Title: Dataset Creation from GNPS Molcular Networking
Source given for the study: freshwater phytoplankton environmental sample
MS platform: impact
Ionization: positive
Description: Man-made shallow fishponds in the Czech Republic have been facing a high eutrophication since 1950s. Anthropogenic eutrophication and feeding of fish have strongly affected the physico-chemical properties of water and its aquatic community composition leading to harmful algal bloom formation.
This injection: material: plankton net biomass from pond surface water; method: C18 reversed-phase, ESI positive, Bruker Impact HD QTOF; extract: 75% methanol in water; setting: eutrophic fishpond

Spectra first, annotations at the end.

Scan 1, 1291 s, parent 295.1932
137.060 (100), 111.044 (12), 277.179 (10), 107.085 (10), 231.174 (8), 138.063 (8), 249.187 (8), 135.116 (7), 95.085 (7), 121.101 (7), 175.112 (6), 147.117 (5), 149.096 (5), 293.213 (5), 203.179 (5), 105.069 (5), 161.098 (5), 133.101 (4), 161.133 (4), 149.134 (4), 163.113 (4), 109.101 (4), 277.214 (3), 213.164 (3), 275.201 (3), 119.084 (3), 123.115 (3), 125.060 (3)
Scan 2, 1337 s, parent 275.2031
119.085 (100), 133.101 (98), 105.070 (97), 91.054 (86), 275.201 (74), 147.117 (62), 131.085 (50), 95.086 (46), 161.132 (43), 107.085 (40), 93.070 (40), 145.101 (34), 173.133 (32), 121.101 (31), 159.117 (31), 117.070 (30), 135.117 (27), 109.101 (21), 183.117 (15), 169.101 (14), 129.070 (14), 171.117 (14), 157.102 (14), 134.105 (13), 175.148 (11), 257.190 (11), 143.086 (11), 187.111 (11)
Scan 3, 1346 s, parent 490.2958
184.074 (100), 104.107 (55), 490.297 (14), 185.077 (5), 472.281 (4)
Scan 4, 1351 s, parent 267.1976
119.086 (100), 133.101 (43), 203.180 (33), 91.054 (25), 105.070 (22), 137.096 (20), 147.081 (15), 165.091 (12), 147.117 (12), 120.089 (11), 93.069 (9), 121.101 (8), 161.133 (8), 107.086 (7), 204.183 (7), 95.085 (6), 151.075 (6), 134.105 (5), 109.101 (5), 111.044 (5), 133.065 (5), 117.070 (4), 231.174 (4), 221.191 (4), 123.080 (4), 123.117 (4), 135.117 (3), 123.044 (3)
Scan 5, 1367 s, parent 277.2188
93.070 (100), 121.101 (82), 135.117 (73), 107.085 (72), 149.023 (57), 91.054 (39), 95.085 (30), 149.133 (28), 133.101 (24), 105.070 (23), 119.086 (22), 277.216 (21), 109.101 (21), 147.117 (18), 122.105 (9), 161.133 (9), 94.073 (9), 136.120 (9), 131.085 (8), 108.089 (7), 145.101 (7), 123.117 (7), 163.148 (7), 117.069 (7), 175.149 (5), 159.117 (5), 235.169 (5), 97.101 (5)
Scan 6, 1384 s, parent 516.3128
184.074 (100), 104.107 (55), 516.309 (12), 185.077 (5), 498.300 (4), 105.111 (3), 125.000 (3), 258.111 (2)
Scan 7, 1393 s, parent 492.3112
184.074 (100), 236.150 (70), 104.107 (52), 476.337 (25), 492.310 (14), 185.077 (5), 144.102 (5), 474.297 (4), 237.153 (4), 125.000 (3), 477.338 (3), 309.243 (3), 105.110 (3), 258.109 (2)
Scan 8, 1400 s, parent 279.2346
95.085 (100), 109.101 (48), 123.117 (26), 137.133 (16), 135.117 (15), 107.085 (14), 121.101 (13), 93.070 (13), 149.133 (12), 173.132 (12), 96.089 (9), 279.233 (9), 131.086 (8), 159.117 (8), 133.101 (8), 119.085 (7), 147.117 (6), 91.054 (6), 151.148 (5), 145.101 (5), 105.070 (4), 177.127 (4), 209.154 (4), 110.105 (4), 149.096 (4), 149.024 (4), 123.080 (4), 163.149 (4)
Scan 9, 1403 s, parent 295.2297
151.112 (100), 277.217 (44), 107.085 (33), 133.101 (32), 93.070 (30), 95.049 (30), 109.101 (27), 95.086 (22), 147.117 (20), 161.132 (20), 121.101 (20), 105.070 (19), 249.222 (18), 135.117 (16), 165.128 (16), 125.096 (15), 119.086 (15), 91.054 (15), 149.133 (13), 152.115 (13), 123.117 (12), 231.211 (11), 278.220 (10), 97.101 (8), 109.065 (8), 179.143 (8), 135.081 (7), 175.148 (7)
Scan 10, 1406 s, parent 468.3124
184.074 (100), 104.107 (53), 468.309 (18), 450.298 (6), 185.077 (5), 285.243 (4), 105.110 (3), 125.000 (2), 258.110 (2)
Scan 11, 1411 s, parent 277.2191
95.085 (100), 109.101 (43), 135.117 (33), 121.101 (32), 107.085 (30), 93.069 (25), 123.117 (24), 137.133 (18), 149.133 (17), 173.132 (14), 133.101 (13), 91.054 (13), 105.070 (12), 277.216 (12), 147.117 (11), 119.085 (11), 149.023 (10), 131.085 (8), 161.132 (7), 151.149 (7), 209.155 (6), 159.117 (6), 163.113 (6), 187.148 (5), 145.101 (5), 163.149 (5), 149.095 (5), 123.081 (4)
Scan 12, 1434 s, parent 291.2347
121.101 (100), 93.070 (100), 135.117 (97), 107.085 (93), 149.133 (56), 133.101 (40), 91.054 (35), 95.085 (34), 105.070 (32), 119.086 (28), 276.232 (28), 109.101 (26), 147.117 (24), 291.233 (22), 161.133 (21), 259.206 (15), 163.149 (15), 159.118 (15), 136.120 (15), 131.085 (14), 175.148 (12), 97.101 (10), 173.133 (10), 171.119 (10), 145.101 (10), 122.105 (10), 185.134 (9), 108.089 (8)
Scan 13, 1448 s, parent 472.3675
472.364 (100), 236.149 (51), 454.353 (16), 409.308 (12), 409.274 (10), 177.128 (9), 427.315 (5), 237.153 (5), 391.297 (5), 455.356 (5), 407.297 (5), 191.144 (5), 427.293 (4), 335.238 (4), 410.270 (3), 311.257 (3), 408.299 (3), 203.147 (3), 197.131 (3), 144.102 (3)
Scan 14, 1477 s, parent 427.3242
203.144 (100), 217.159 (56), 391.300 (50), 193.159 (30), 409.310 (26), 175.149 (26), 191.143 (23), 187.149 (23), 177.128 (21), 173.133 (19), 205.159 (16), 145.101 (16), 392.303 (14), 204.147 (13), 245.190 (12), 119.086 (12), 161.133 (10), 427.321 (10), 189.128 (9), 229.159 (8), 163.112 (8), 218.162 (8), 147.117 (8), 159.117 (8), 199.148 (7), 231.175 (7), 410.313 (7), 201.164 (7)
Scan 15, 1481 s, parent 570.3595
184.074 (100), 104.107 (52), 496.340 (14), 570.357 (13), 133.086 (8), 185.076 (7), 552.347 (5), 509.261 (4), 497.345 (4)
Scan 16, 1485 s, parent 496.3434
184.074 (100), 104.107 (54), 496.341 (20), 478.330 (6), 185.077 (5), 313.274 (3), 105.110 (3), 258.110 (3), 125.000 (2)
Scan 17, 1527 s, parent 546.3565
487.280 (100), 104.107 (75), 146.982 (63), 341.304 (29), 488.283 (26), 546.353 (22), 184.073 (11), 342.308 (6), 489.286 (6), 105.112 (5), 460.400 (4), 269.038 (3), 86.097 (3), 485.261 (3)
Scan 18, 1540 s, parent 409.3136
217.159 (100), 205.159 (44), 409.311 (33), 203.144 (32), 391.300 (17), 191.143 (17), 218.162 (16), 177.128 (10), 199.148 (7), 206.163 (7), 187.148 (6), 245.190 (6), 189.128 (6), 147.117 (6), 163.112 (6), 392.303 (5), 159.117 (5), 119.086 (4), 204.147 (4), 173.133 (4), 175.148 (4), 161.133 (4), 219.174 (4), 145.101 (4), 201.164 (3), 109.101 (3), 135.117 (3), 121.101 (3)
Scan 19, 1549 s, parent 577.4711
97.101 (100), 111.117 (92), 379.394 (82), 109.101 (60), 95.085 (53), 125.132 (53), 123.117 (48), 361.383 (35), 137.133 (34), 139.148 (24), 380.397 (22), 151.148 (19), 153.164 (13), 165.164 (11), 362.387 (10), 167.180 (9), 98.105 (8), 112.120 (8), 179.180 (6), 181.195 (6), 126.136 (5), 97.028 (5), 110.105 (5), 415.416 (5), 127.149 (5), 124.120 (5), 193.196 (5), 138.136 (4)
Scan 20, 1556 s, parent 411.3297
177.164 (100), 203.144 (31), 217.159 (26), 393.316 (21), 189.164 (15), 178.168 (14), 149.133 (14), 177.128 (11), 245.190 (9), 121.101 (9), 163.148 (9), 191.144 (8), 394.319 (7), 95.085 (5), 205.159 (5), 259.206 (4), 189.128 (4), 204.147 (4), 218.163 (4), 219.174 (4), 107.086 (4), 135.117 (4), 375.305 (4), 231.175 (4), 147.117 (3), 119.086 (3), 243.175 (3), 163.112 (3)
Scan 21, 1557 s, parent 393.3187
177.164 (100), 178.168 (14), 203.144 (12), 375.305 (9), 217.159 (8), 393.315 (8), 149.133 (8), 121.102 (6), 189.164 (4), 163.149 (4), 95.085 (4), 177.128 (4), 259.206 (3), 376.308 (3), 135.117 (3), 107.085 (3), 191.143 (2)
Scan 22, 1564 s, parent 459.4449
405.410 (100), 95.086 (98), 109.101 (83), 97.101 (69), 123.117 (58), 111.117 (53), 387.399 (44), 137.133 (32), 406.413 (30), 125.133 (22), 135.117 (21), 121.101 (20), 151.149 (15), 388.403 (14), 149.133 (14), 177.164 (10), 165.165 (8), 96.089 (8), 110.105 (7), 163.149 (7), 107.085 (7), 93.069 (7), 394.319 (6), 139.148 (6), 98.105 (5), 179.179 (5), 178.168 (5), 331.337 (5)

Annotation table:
1 (295.1932): C17H27O4+; most likely C17H26O4 as [M+H]+. No structure assigned. Estimated probability 0.82.
Peak formulas, by exact mass: 277.179 C17H25O3+ | 231.174 C16H23O+ | 203.179 C15H23+ | 175.112 C12H15O+ | 161.133 C12H17+ | 149.096 C10H13O+ | 147.117 C11H15+ | 137.060 C8H9O2+ | 135.116 C10H15+ | 133.101 C10H13+ | 121.101 C9H13+ | 111.044 C6H7O2+ | 107.085 C8H11+ | 105.069 C8H9+ | 95.085 C7H11+
2 (275.2031): Ion formula C18H27O2+; adduct and structure open. Class: Fatty Acyls. Estimated probability 1.00.
Peak formulas, by exact mass: 275.201 precursor | 257.190 C18H25O+ | 187.111 C13H15O+ | 175.148 C13H19+ | 173.133 C13H17+ | 171.117 C13H15+ | 161.132 C12H17+ | 159.117 C12H15+ | 157.102 C12H13+ | 147.117 C11H15+ | 145.101 C11H13+ | 143.086 C11H11+ | 135.117 C10H15+ | 133.101 C10H13+ | 131.085 C10H11+ | 129.070 C10H9+ | 121.101 C9H13+ | 119.085 C9H11+ | 117.070 C9H9+ | 109.101 C8H13+ | 107.085 C8H11+ | 105.070 C8H9+ | 95.086 C7H11+ | 93.070 C7H9+ | 91.054 C7H7+
3 (490.2958): C24H45NO7P+; most likely C24H44NO7P as [M+H]+. No structure assigned. Class: Glycerophospholipids. Estimated probability 0.97.
Peak formulas, by exact mass: 490.297 precursor | 472.281 C24H43NO6P+ | 184.074 C5H15NO4P+ | 104.107 C5H14NO+
4 (267.1976): Ion formula C16H27O3+; adduct and structure open. Estimated probability 0.99.
Peak formulas, by exact mass: 231.174 C16H23O+ | 203.180 C15H23+ | 165.091 C10H13O2+ | 161.133 C12H17+ | 151.075 C9H11O2+ | 147.117 C11H15+ | 137.096 C9H13O+ | 133.101 C10H13+ | 133.065 C9H9O+ | 121.101 C9H13+ | 119.086 C9H11+ | 117.070 C9H9+ | 111.044 C6H7O2+ | 109.101 C8H13+ | 107.086 C8H11+ | 105.070 C8H9+ | 95.085 C7H11+ | 93.069 C7H9+ | 91.054 C7H7+
5 (277.2188): Ion formula C18H29O2+; adduct and structure open.
Peak formulas, by exact mass: 277.216 precursor | 235.169 C15H23O2+ | 175.149 C13H19+ | 163.148 C12H19+ | 161.133 C12H17+ | 159.117 C12H15+ | 149.133 C11H17+ | 147.117 C11H15+ | 145.101 C11H13+ | 135.117 C10H15+ | 133.101 C10H13+ | 131.085 C10H11+ | 123.117 C9H15+ | 121.101 C9H13+ | 119.086 C9H11+ | 117.069 C9H9+ | 109.101 C8H13+ | 107.085 C8H11+ | 105.070 C8H9+ | 97.101 C7H13+ | 95.085 C7H11+ | 93.070 C7H9+ | 91.054 C7H7+
6 (516.3128): LPC 18:4, C26H46NO7P, [M+H]+; lysophosphatidylcholine by its class-specific fragments.
Peak formulas, by exact mass: 516.309 precursor | 184.074 C5H15NO4P+ | 104.107 C5H14NO+
7 (492.3112): lysophosphatidylcholine; LPC 16:2; C24H46NO7P; [M+H]+.
Peak formulas, by exact mass: 492.310 precursor | 474.297 C24H45NO6P+ | 184.074 C5H15NO4P+ | 144.102 C7H14NO2+ | 104.107 C5H14NO+
8 (279.2346): C18H30O2, [M+H]+: FA 18:3 or an isomer (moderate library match). The chain is known only by its carbons and double bonds. Class: fatty acid.
Peak formulas, by exact mass: 279.233 precursor | 209.154 C13H21O2+ | 177.127 C12H17O+ | 163.149 C12H19+ | 151.148 C11H19+ | 149.133 C11H17+ | 149.096 C10H13O+ | 147.117 C11H15+ | 145.101 C11H13+ | 137.133 C10H17+ | 135.117 C10H15+ | 133.101 C10H13+ | 131.086 C10H11+ | 123.117 C9H15+ | 123.080 C8H11O+ | 121.101 C9H13+ | 119.085 C9H11+ | 109.101 C8H13+ | 107.085 C8H11+ | 105.070 C8H9+ | 95.085 C7H11+ | 93.070 C7H9+ | 91.054 C7H7+
9 (295.2297): Ion formula C18H31O3+; adduct and structure open. Estimated probability 1.00.
Peak formulas, by exact mass: 277.217 C18H29O2+ | 249.222 C17H29O+ | 231.211 C17H27+ | 179.143 C12H19O+ | 175.148 C13H19+ | 165.128 C11H17O+ | 161.132 C12H17+ | 151.112 C10H15O+ | 149.133 C11H17+ | 147.117 C11H15+ | 135.117 C10H15+ | 135.081 C9H11O+ | 133.101 C10H13+ | 125.096 C8H13O+ | 123.117 C9H15+ | 121.101 C9H13+ | 119.086 C9H11+ | 109.101 C8H13+ | 109.065 C7H9O+ | 107.085 C8H11+ | 105.070 C8H9+ | 97.101 C7H13+ | 95.086 C7H11+ | 95.049 C6H7O+ | 93.070 C7H9+ | 91.054 C7H7+
10 (468.3124): LPC 14:0, C22H46NO7P, [M+H]+; lysophosphatidylcholine by its class-specific fragments. The spectrum gives chain length, not branching or attachment site.
Peak formulas, by exact mass: 468.309 precursor | 450.298 C22H45NO6P+ | 184.074 C5H15NO4P+ | 104.107 C5H14NO+
11 (277.2191): Ion formula C18H29O2+; adduct and structure open.
Peak formulas, by exact mass: 277.216 precursor | 187.148 C14H19+ | 173.132 C13H17+ | 163.149 C12H19+ | 163.113 C11H15O+ | 161.132 C12H17+ | 159.117 C12H15+ | 151.149 C11H19+ | 149.133 C11H17+ | 149.095 C10H13O+ | 147.117 C11H15+ | 145.101 C11H13+ | 137.133 C10H17+ | 135.117 C10H15+ | 133.101 C10H13+ | 131.085 C10H11+ | 123.117 C9H15+ | 123.081 C8H11O+ | 121.101 C9H13+ | 119.085 C9H11+ | 109.101 C8H13+ | 107.085 C8H11+ | 105.070 C8H9+ | 95.085 C7H11+ | 93.069 C7H9+ | 91.054 C7H7+
12 (291.2347): Ion formula C19H31O2+; adduct and structure open. Class: Fatty Acyls.
Peak formulas, by exact mass: 291.233 precursor | 259.206 C18H27O+ | 175.148 C13H19+ | 173.133 C13H17+ | 163.149 C12H19+ | 161.133 C12H17+ | 159.118 C12H15+ | 149.133 C11H17+ | 147.117 C11H15+ | 145.101 C11H13+ | 135.117 C10H15+ | 133.101 C10H13+ | 131.085 C10H11+ | 121.101 C9H13+ | 119.086 C9H11+ | 109.101 C8H13+ | 107.085 C8H11+ | 105.070 C8H9+ | 97.101 C7H13+ | 95.085 C7H11+ | 93.070 C7H9+ | 91.054 C7H7+
13 (472.3675): Fragments are those of a lyso-DGTS or lyso-DGTA betaine lipid. Mass fits LDGTS 16:1, C26H49NO6, as [M+H]+. The chain is known only by its carbons and double bonds.
Peak formulas, by exact mass: 472.364 precursor | 454.353 C26H48NO5+ | 311.257 C19H35O3+ | 236.149 C10H22NO5+ | 191.144 C13H19O+ | 177.128 C12H17O+ | 144.102 C7H14NO2+
14 (427.3242): Ion formula C28H43O3+; adduct and structure open. Estimated probability 0.99.
Peak formulas, by exact mass: 427.321 precursor | 409.310 C28H41O2+ | 391.300 C28H39O+ | 245.190 C17H25O+ | 231.175 C16H23O+ | 229.159 C16H21O+ | 217.159 C15H21O+ | 205.159 C14H21O+ | 203.144 C14H19O+ | 201.164 C15H21+ | 199.148 C15H19+ | 193.159 C13H21O+ | 191.143 C13H19O+ | 189.128 C13H17O+ | 187.149 C14H19+ | 177.128 C12H17O+ | 175.149 C13H19+ | 173.133 C13H17+ | 163.112 C11H15O+ | 161.133 C12H17+ | 159.117 C12H15+ | 147.117 C11H15+ | 145.101 C11H13+ | 119.086 C9H11+
15 (570.3595): LPC 22:5, C30H52NO7P, [M+H]+; lysophosphatidylcholine by its class-specific fragments.
Peak formulas, by exact mass: 570.357 precursor | 552.347 C30H51NO6P+ | 184.074 C5H15NO4P+ | 104.107 C5H14NO+
16 (496.3434): Level 3: LPC 16:0 | C24H50NO7P | [M+H]+. Branching and the place of the chain on the backbone are not determined.
Peak formulas, by exact mass: 496.341 precursor | 478.330 C24H49NO6P+ | 184.074 C5H15NO4P+ | 104.107 C5H14NO+
17 (546.3565): [M+Na]+ of LPC 18:0, C26H54NO7P; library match, given at the level the spectrum supports. Belongs to lysophosphatidylcholine.
Peak formulas, by exact mass: 546.353 precursor | 487.280 C23H45NaO7P+ | 341.304 C21H41O3+ | 146.982 C2H5NaO4P+ | 104.107 C5H14NO+
18 (409.3136): Ion formula probably C28H41O2+.
Peak formulas, by exact mass: 409.311 precursor | 391.300 C28H39O+ | 245.190 C17H25O+ | 217.159 C15H21O+ | 205.159 C14H21O+ | 203.144 C14H19O+ | 199.148 C15H19+ | 191.143 C13H19O+ | 189.128 C13H17O+ | 187.148 C14H19+ | 177.128 C12H17O+ | 175.148 C13H19+ | 173.133 C13H17+ | 163.112 C11H15O+ | 159.117 C12H15+ | 147.117 C11H15+ | 119.086 C9H11+
19 (577.4711): Level 2: C32H64O8 | [M+H]+ | CC(O)CCCCCCCCCCCCCCCCCCCCCC(O)CCOC1OC(CO)C(O)C(O)C1O Chain, branch and double-bond positions are not determined. (Lipids and lipid-like molecules / Fatty Acyls).
Peak formulas, by exact mass: 415.416 C26H55O3+ | 379.394 C26H51O+ | 193.196 C14H25+ | 181.195 C13H25+ | 179.180 C13H23+ | 167.180 C12H23+ | 165.164 C12H21+ | 153.164 C11H21+ | 151.148 C11H19+ | 139.148 C10H19+ | 137.133 C10H17+ | 127.149 C9H19+ | 125.132 C9H17+ | 123.117 C9H15+ | 111.117 C8H15+ | 109.101 C8H13+ | 97.101 C7H13+ | 95.085 C7H11+
20 (411.3297): Ion formula probably C28H43O2+.
Peak formulas, by exact mass: 393.316 C28H41O+ | 259.206 C18H27O+ | 245.190 C17H25O+ | 217.159 C15H21O+ | 205.159 C14H21O+ | 203.144 C14H19O+ | 191.144 C13H19O+ | 189.164 C14H21+ | 189.128 C13H17O+ | 177.164 C13H21+ | 177.128 C12H17O+ | 163.148 C12H19+ | 149.133 C11H17+ | 121.101 C9H13+ | 95.085 C7H11+
21 (393.3187): Ion formula probably C28H41O+. Estimated probability 0.79. Possibly an in-source product of 20.
Peak formulas, by exact mass: 393.315 precursor | 375.305 C28H39+ | 217.159 C15H21O+ | 203.144 C14H19O+ | 189.164 C14H21+ | 177.164 C13H21+ | 163.149 C12H19+ | 149.133 C11H17+ | 121.102 C9H13+
22 (459.4449): C28H59O4+; most likely C28H58O4 as [M+H]+. No structure assigned. Class: Fatty Acyls. Estimated probability 0.94.
Chance of each structure for C28H58O4 [M+H]+: 0.44 octacosane-1,3,25,27-tetrol, CC(O)CC(O)CCCCCCCCCCCCCCCCCCCCCC(O)CCO | 0.03 OCCCC(O)CCCCCCCCCCCCCCCCCCCCCC(O)CCO (in silico) | 0.53 not listed
Peak formulas, by exact mass: 405.410 C28H53O+ | 387.399 C28H51+ | 179.179 C13H23+ | 177.164 C13H21+ | 165.165 C12H21+ | 163.149 C12H19+ | 151.149 C11H19+ | 149.133 C11H17+ | 139.148 C10H19+ | 137.133 C10H17+ | 135.117 C10H15+ | 125.133 C9H17+ | 123.117 C9H15+ | 121.101 C9H13+ | 111.117 C8H15+ | 109.101 C8H13+ | 107.085 C8H11+ | 97.101 C7H13+ | 95.086 C7H11+ | 93.069 C7H9+
